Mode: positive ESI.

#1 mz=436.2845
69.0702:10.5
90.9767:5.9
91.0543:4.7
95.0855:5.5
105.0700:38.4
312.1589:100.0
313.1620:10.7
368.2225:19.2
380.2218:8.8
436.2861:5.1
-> C28H38NO3+; most likely C28H37NO3 as [M+H]+. No structure assigned. Observed at 7.3 min.
Peak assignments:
  m/z 69.0702 C5H9+
  m/z 91.0543 C7H7+
  m/z 95.0855 C7H11+
  m/z 105.0700 C8H9+
  m/z 312.1589 C19H22NO3+
  m/z 368.2225 C23H30NO3+ loss of C5H8
  m/z 380.2218 C24H30NO3+ loss of C4H8
  m/z 436.2861 C28H38NO3+ (precursor)

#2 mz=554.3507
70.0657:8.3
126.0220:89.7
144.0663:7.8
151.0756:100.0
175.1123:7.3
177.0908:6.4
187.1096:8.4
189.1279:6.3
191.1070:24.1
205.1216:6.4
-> Composition C30H52NO6S+; not identified further. Likely class: Prenol lipids. Observed at 6.7 min.
Peak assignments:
  m/z 70.0657 C4H8N+
  m/z 126.0220 C2H8NO3S+
  m/z 144.0663 C6H10NO3+
  m/z 151.0756 C9H11O2+
  m/z 175.1123 C12H15O+
  m/z 177.0908 C11H13O2+
  m/z 189.1279 C13H17O+
  m/z 191.1070 C12H15O2+
  m/z 205.1216 C13H17O2+

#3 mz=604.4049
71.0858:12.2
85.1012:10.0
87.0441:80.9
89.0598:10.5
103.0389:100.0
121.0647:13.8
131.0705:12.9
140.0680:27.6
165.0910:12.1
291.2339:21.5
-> C31H58NO10+; most likely C31H54O10 as [M+NH4]+. No structure assigned. Likely class: Phenol ethers. Observed at 6.9 min.
Peak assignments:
  m/z 71.0858 C5H11+
  m/z 85.1012 C6H13+
  m/z 87.0441 C4H7O2+
  m/z 89.0598 C4H9O2+
  m/z 103.0389 C4H7O3+
  m/z 121.0647 C8H9O+
  m/z 131.0705 C6H11O3+
  m/z 165.0910 C10H13O2+
Ranked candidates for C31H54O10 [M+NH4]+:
  CCCCCCCCCc1ccc(OCCOCCOCCOCCOCCOCCOCCOCC(=O)O)cc1 (0.50)
  CCC(C)CCC(CC)c1ccc(OCCOCCOCCOCCOCCOCCOCCOCC(=O)O)cc1 (0.07)
  other (0.43)

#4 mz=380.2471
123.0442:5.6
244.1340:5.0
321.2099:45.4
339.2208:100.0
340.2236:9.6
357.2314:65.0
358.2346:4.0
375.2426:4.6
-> Unassigned. Observed at 6.9 min.

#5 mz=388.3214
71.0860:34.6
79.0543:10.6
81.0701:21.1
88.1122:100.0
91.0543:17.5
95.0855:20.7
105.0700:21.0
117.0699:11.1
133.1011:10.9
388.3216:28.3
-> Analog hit: *NCCCCC with * = one 20:4 acyl chain | [M+H]+ | delta +13.9793 | +O -H2. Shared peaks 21, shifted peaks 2. Ion C25H42NO2+, neutral C25H41NO2. Likely change: CH2 oxidized to a carbonyl. Treat the relationship as a lead only. Observed at 6.7 min.
Peak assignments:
  m/z 71.0860 C5H11+
  m/z 79.0543 C6H7+
  m/z 81.0701 C6H9+
  m/z 88.1122 C5H14N+
  m/z 91.0543 C7H7+
  m/z 95.0855 C7H11+
  m/z 105.0700 C8H9+
  m/z 117.0699 C9H9+
  m/z 133.1011 C10H13+
  m/z 388.3216 C25H42NO2+ (precursor)

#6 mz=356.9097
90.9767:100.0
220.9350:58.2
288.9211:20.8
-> Not annotated. Observed at 6.8 min.

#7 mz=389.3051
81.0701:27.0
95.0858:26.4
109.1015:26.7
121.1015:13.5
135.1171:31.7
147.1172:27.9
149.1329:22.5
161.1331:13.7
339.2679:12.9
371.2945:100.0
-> Composition C25H41O3+; not identified further. Observed at 6.7 min.
Peak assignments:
  m/z 81.0701 C6H9+
  m/z 95.0858 C7H11+
  m/z 109.1015 C8H13+
  m/z 121.1015 C9H13+
  m/z 135.1171 C10H15+
  m/z 147.1172 C11H15+
  m/z 149.1329 C11H17+
  m/z 161.1331 C12H17+
  m/z 339.2679 C24H35O+ loss of CH6O2
  m/z 371.2945 C25H39O2+ loss of H2O

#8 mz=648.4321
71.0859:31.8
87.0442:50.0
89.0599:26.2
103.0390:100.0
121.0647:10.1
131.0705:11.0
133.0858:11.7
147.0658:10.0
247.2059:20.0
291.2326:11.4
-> C33H62NO11+; most likely C33H58O11 as [M+NH4]+. No structure assigned. Observed at 6.9 min.
Peak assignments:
  m/z 71.0859 C5H11+
  m/z 87.0442 C4H7O2+
  m/z 89.0599 C4H9O2+
  m/z 103.0390 C4H7O3+
  m/z 121.0647 C8H9O+
  m/z 131.0705 C6H11O3+
  m/z 133.0858 C6H13O3+
  m/z 147.0658 C6H11O4+
  m/z 247.2059 C17H27O+
  m/z 291.2326 C19H31O2+
Ranked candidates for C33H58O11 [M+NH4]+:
  CCCCCCCCCc1ccc(OCCOCCOCCOCCOCCOCCOCCOCCOCC(=O)O)cc1 (in silico) (0.11)
  CCC(C)CCC(CC)c1ccc(OCCOCCOCCOCCOCCOCCOCCOCCOCC(=O)O)cc1 (0.05)
  other (0.84)

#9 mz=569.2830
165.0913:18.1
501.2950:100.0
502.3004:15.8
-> No confident match or formula. Observed at 7.0 min.

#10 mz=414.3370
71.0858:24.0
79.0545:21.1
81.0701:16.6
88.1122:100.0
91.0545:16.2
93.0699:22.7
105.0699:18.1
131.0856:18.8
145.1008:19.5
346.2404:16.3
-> Composition C27H44NO2+; not identified further. Observed at 7.0 min.
Peak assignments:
  m/z 71.0858 C5H11+
  m/z 79.0545 C6H7+
  m/z 81.0701 C6H9+
  m/z 88.1122 C5H14N+
  m/z 91.0545 C7H7+
  m/z 93.0699 C7H9+
  m/z 105.0699 C8H9+
  m/z 131.0856 C10H11+
  m/z 145.1008 C11H13+
